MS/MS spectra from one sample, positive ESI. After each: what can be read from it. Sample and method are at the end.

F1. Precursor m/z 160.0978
41.0386 : 137 C3H5+; 42.0340 : 46 C2H4N+; 43.0173 : 249 C2H3O+; 43.0415 : 36; 44.0129 : 660 CH2NO+; 44.0492 : 225 C2H6N+; 45.0339 : 90 C2H5O+; 45.0574 : 128; 53.0388 : 22; 54.0334 : 66 C3H4N+; 55.0543 : 846 C4H7+; 56.0491 : 999 C3H6N+; 57.0335 : 77 C3H5O+; 57.0700 : 116 C4H9+; 58.0648 : 691 C3H8N+; 59.0491 : 146 C3H7O+; 59.0724 : 112; 60.0802 : 216 C3H10N+; 72.0443 : 21; 72.0808 : 110 C4H10N+; 77.0388 : 21; 82.0640 : 150 C5H8N+; 83.0489 : 22; 100.0751 : 522 C5H10NO+; 116.0535 : 21
ID: Composition C7H14NO3+; not identified further. Retention time: 559 s.

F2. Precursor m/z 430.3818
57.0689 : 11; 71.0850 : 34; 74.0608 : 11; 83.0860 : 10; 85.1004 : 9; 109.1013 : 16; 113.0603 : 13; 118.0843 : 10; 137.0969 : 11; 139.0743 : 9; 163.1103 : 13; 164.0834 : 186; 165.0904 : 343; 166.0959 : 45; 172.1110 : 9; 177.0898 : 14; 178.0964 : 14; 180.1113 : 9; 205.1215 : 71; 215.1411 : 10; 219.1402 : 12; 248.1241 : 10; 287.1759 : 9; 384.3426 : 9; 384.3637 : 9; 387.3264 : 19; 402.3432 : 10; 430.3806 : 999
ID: Unknown. Retention time: 427 s.

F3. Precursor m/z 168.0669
41.0383 : 357 C3H5+; 43.0172 : 97 C2H3O+; 44.9971 : 79 CHO2+; 45.0330 : 335 C2H5O+; 51.0231 : 75 C4H3+; 53.0016 : 40 C3HO+; 53.0386 : 118 C4H5+; 54.0343 : 63 C3H4N+; 55.0167 : 43 C3H3O+; 55.0547 : 54 C4H7+; 56.0486 : 70 C3H6N+; 58.0647 : 165; 67.0536 : 56 C5H7+; 68.0498 : 183 C4H6N+; 77.0390 : 104 C6H5+; 78.0337 : 999 C5H4N+; 80.0479 : 67; 82.0387 : 51; 94.0276 : 114; 94.0648 : 139 C6H8N+; 95.0478 : 107; 96.0438 : 500 C5H6NO+; 108.0445 : 73 C6H6NO+; 109.0542 : 36; 118.9190 : 42; 122.0241 : 51 C6H4NO2+; 122.0603 : 36; 123.0679 : 74
ID: Composition C8H10NO3+; not identified further. Retention time: 690 s.

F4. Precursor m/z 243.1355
136.0987 : 40; 165.1020 : 193 C9H13N2O+; 171.0769 : 23; 195.1135 : 170; 207.1125 : 283 C11H15N2O2+; 225.0861 : 24; 225.1235 : 999 C11H17N2O3+; 226.1178 : 23; 243.1342 : 972 C11H19N2O4+ precursor
ID: Ion C11H19N2O4+, likely [M+H]+ of C11H18N2O4; structure open. Retention time: 564 s.
Structure candidates for C11H18N2O4 [M+H]+, most likely first: Cc1nc(C)c(C(O)C(O)C(O)CO)nc1C (in silico), p=0.17 | Cc1c(CO)c(CO)c(CO)c(N)c1NCO, p=0.04 | not listed, p=0.79

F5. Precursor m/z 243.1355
135.0915 : 78 C8H11N2+; 136.0988 : 238 C8H12N2+•; 149.1077 : 90 C9H13N2+; 163.0859 : 65 C9H11N2O+; 165.1019 : 870 C9H13N2O+; 177.1019 : 66 C10H13N2O+; 179.1167 : 115 C10H15N2O+; 183.1139 : 25; 195.1129 : 999 C10H15N2O2+; 207.1129 : 562 C11H15N2O2+; 225.1236 : 511 C11H17N2O3+; 243.1332 : 47 C11H19N2O4+ precursor
ID: Ion C11H19N2O4+, likely [M+H]+ of C11H18N2O4; structure open. Retention time: 538 s.
Structure candidates for C11H18N2O4 [M+H]+, most likely first: Cc1nc(C)c(C(O)C(O)C(O)CO)nc1C (in silico), p=0.17 | Cc1c(CO)c(CO)c(CO)c(N)c1NCO, p=0.04 | not listed, p=0.79

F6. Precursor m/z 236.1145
60.0437 : 251; 71.0490 : 22; 81.0464 : 23; 84.0435 : 87; 96.0442 : 67; 97.0273 : 39; 98.0599 : 99; 113.0580 : 20; 116.0714 : 57; 123.0434 : 31; 126.0546 : 946 C6H8NO2+; 127.0396 : 61; 138.0549 : 618 C7H8NO2+; 144.0656 : 826 C6H10NO3+; 153.8606 : 28; 165.0547 : 47; 168.0654 : 257 C8H10NO3+; 174.1004 : 31; 186.0759 : 999 C8H12NO4+; 190.0863 : 91; 192.0630 : 21; 201.1082 : 22; 204.0868 : 721 C8H14NO5+; 218.0291 : 26; 218.0975 : 60
ID: [M+H]+ of C9H17NO6. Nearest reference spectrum Methyl 2-acetamido-2-deoxy-beta-D-glucopyranoside, COC1OC(CO)C(O)C(O)C1NC(C)=O; the fit is partial, so an isomer is as likely. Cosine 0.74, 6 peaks. Retention time: 531 s.

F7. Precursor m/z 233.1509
41.0381 : 68 C3H5+; 42.0337 : 48 C2H4N+; 44.0495 : 95 C2H6N+; 55.0530 : 65; 56.0491 : 197 C3H6N+; 57.0695 : 34; 58.0643 : 55 C3H8N+; 67.0544 : 148 C5H7+; 68.0493 : 62 C4H6N+; 70.0646 : 41 C4H8N+; 82.0641 : 41 C5H8N+; 84.0805 : 999 C5H10N+; 85.0644 : 21; 85.0768 : 26; 86.0972 : 25; 148.0593 : 24
ID: Ion C10H21N2O4+, likely [M+H]+ of C10H20N2O4; structure open. Class: Carboxylic acids and derivatives. Retention time: 686 s.

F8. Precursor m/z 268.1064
43.0179 : 36; 55.0166 : 30; 57.0335 : 38 C3H5O+; 69.0329 : 23 C4H5O+; 71.0125 : 29; 119.0351 : 182 C5H3N4+; 136.0615 : 999 C5H6N5+; 196.9655 : 222; 223.9760 : 78
ID: [M+H]+ of C10H13N5O4. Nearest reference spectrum Adenosine, Nc1ncnc2c1ncn2C1OC(CO)C(O)C1O; the fit is partial, so an isomer is as likely. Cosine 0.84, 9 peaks. Retention time: 582 s.

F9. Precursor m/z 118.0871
41.0376 : 7 C3H5+; 46.0293 : 10 CH4NO+; 57.0322 : 7; 58.0653 : 138 C3H8N+; 59.0728 : 114; 76.0749 : 30 C3H10NO+; 86.0593 : 14 C4H8NO+; 100.0743 : 12; 101.0595 : 8 C5H9O2+; 118.0863 : 999 C5H12NO2+ precursor
ID: Composition C5H12NO2+; not identified further. Retention time: 416 s.
Structure candidates for C5H12NO2 [M]+, most likely first: acetyloxy(trimethyl)azanium, CC(=O)O[N+](C)(C)C, p=0.24 | not listed, p=0.76

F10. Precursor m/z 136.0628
67.0288 : 24; 92.0241 : 46 C4H2N3+; 94.0395 : 106 C4H4N3+; 107.0602 : 28; 109.0504 : 112 C4H5N4+; 119.0351 : 947 C5H3N4+; 136.0617 : 999 C5H6N5+ precursor
ID: Composition C5H6N5+; not identified further. Retention time: 563 s.

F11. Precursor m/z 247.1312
60.0446 : 22; 82.0643 : 45 C5H8N+; 109.0753 : 37; 110.0599 : 170 C6H8NO+; 125.0701 : 63 C6H9N2O+; 127.0859 : 47 C6H11N2O+; 151.0866 : 209 C8H11N2O+; 152.0694 : 124 C8H10NO2+; 167.0811 : 214 C8H11N2O2+; 169.0971 : 362 C8H13N2O2+; 193.0984 : 34; 211.1079 : 999 C10H15N2O3+; 229.1183 : 228 C10H17N2O4+; 247.1303 : 68 C10H19N2O5+ precursor
ID: Ion C10H19N2O5+, likely [M+H]+ of C10H18N2O5; structure open. Retention time: 494 s.
Structure candidates for C10H18N2O5 [M+H]+, most likely first: 2,4-diacetamido-2,4,6-trideoxy-altrose, CC(=O)NC1C(C)OC(O)C(NC(C)=O)C1O, p=0.45 | CC(=O)NC1C(O)OC(C)C(O)C1NC(C)=O, p=0.15 | CC(=O)NC(C(O)O)C1OC(C)C1NC(C)=O, p=0.08 | CC(=O)NC1(NC(C)=O)C(O)CC(O)OC1C, p=0.03 | not listed, p=0.29

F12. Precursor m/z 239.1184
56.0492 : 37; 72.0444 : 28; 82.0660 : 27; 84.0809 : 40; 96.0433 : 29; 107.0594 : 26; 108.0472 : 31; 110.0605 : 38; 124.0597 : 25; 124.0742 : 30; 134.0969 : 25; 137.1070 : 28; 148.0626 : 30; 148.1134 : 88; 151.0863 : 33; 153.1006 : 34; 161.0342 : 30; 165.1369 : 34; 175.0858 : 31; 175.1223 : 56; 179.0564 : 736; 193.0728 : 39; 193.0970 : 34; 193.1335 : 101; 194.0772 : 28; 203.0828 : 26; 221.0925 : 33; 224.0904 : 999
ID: No confident match or formula. Retention time: 508 s.

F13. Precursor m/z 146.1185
44.0491 : 28; 86.0599 : 147 C4H8NO+; 100.0750 : 51 C5H10NO+; 100.1120 : 999 C6H14N+; 146.1176 : 459 C7H16NO2+ precursor
ID: Composition C7H16NO2+; not identified further. Retention time: 621 s.

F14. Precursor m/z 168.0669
41.0381 : 20; 44.0487 : 27; 45.0332 : 92 C2H5O+; 53.0375 : 22; 55.0177 : 30; 66.0334 : 26; 67.0174 : 22; 94.0282 : 349 C5H4NO+; 94.0655 : 43 C6H8N+; 95.0606 : 37; 96.0441 : 282 C5H6NO+; 104.0493 : 36; 108.0437 : 77 C6H6NO+; 109.0530 : 23; 112.0380 : 21; 122.0236 : 88 C6H4NO2+; 122.0601 : 326 C7H8NO+; 123.0666 : 37; 124.0754 : 27; 126.0204 : 21; 139.0621 : 26; 150.0550 : 999 C8H8NO2+; 168.0657 : 218 C8H10NO3+ precursor
ID: Composition C8H10NO3+; not identified further. Retention time: 629 s.

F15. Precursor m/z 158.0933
41.0380 : 104 C3H5+; 42.0333 : 22; 43.0537 : 107 C3H7+; 45.0324 : 27; 53.0379 : 25; 55.0537 : 50 C4H7+; 56.0493 : 51 C3H6N+; 57.0444 : 28; 69.0687 : 23; 70.0648 : 999 C4H8N+; 97.0762 : 31
ID: Ion C6H12N3O2+, likely [M+H]+ of C6H11N3O2; structure open. Retention time: 602 s.
Structure candidates, most likely first: (2-oxopiperidin-3-yl)urea, NC(=O)NC1CCCNC1=O as [M+H]+, p=0.11 | Citrulline, NC(=O)NCCCC(N)C(=O)O as [M+H-H2O]+, p=0.08 | 2-amino-5-(iminomethylideneamino)pentanoic acid, N=C=NCCCC(N)C(=O)O as [M+H]+, p=0.07 | not listed, p=0.74

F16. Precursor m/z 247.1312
82.0649 : 45 C5H8N+; 109.0752 : 35; 110.0596 : 175 C6H8NO+; 125.0713 : 80 C6H9N2O+; 127.0856 : 39; 128.0710 : 31; 151.0862 : 159 C8H11N2O+; 152.0704 : 123 C8H10NO2+; 167.0809 : 119 C8H11N2O2+; 169.0972 : 363 C8H13N2O2+; 193.0969 : 20; 211.1075 : 999 C10H15N2O3+; 229.1187 : 202 C10H17N2O4+
ID: Ion C10H19N2O5+, likely [M+H]+ of C10H18N2O5; structure open. Retention time: 470 s.
Structure candidates for C10H18N2O5 [M+H]+, most likely first: 2,4-diacetamido-2,4,6-trideoxy-altrose, CC(=O)NC1C(C)OC(O)C(NC(C)=O)C1O, p=0.45 | CC(=O)NC1C(O)OC(C)C(O)C1NC(C)=O, p=0.15 | CC(=O)NC(C(O)O)C1OC(C)C1NC(C)=O, p=0.08 | CC(=O)NC1(NC(C)=O)C(O)CC(O)OC1C, p=0.03 | not listed, p=0.29

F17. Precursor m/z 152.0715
41.0376 : 19; 65.0385 : 19; 67.0537 : 51; 77.0384 : 28; 79.0542 : 67 C6H7+; 92.0496 : 38; 93.0567 : 25; 106.0650 : 794 C7H8N+; 107.0730 : 37; 108.0807 : 345 C7H10N+; 134.0601 : 288 C8H8NO+; 152.0706 : 999 C8H10NO2+ precursor
ID: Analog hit: nicotinic acid | O=C(O)c1cccnc1 | [M+H]+ | delta +28.0313 | +C2H4. (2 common, 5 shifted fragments) That gives C8H9NO2 ([M+H]+). The link is tentative. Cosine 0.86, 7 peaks. Retention time: 716 s.

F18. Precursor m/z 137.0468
40.0178 : 95 C2H2N+; 53.0134 : 21 C2HN2+; 55.0288 : 999 C2H3N2+; 65.0134 : 288 C3HN2+; 67.0288 : 175 C3H3N2+; 77.0132 : 25 C4HN2+; 82.0394 : 132 C3H4N3+; 92.0242 : 135 C4H2N3+; 93.0078 : 27 C4HN2O+; 94.0389 : 49 C4H4N3+; 110.0348 : 64 C4H4N3O+; 119.0350 : 98 C5H3N4+
ID: [M+H]+ of Hypoxanthine (C5H4N4O); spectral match. Oc1ncnc2[nH]cnc12. Retention time: 658 s.

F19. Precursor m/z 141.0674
41.0381 : 202 C3H5+; 42.0333 : 30; 52.0176 : 26; 54.0336 : 619 C3H4N+; 55.0412 : 39; 67.0413 : 41; 68.0491 : 193 C4H6N+; 81.0444 : 999 C4H5N2+; 82.0521 : 85; 95.0600 : 133 C5H7N2+
ID: Ion C6H9N2O2+, likely [M+H]+ of C6H8N2O2; structure open. Retention time: 708 s.
Structure candidates for C6H8N2O2 [M+H]+, most likely first: imidazole propionate, O=C(O)CCc1c[nH]cn1, p=0.39 | O=C(O)CC1C=CNC=N1 (in silico), p=0.05 | 2-(1,2-dihydropyrazin-2-yl)acetic acid, O=C(O)CC1C=NC=CN1, p=0.04 | not listed, p=0.52

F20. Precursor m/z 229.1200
70.0653 : 55 C4H8N+; 86.0612 : 29; 108.0434 : 23; 114.0541 : 58 C5H8NO2+; 116.0704 : 91 C5H10NO2+; 152.0709 : 29; 169.0970 : 56 C8H13N2O2+; 184.0965 : 171 C9H14NO3+; 211.1085 : 38; 212.0920 : 999 C10H14NO4+; 229.1192 : 180 C10H17N2O4+ precursor
ID: Ion C10H17N2O4+, likely [M+H]+ of C10H16N2O4; structure open. Class: Carboxylic acids and derivatives. Retention time: 390 s.
Structure candidates for C10H16N2O4 [M+H]+, most likely first: NC(=O)CCCC(=O)N1CCCC1C(=O)O (in silico), p=0.21 | not listed, p=0.79

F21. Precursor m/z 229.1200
41.0383 : 83 C3H5+; 43.0175 : 33; 43.0536 : 59 C3H7+; 44.0127 : 95 CH2NO+; 55.0171 : 61 C3H3O+; 69.0337 : 31; 69.0455 : 21; 70.0650 : 999 C4H8N+; 70.0969 : 21; 81.0556 : 21; 82.0519 : 22; 82.0640 : 67 C5H8N+; 86.0594 : 256 C4H8NO+; 105.0683 : 29; 110.0581 : 31; 114.0552 : 194 C5H8NO2+; 116.0707 : 65 C5H10NO2+; 184.0970 : 106 C9H14NO3+
ID: Ion C10H17N2O4+, likely [M+H]+ of C10H16N2O4; structure open. Retention time: 360 s.
Structure candidates for C10H16N2O4 [M+H]+, most likely first: NC(=O)CCCC(=O)N1CCCC1C(=O)O (in silico), p=0.13 | CC(CC(N)=O)C(=O)N1CCCC1C(=O)O, p=0.04 | not listed, p=0.83

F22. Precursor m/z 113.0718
41.0382 : 136 C3H5+; 42.0341 : 27; 54.0338 : 36; 67.0415 : 31; 68.0494 : 510 C4H6N+; 82.0522 : 93; 95.0602 : 999 C5H7N2+; 96.0631 : 24; 113.0711 : 37 C5H9N2O+ precursor
ID: Ion C5H9N2O+, likely [M+H]+ of C5H8N2O; structure open. Retention time: 498 s.
Structure candidates for C5H8N2O [M+H]+, most likely first: OCCc1c[nH]cn1, p=0.25 | not listed, p=0.75

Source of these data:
Species: Mus musculus
Instrument: Agilent 6545 series quadrupole
Sample metadata: time: day 5; strain: C57BL/6; material: feces; mouse group: B
Dataset: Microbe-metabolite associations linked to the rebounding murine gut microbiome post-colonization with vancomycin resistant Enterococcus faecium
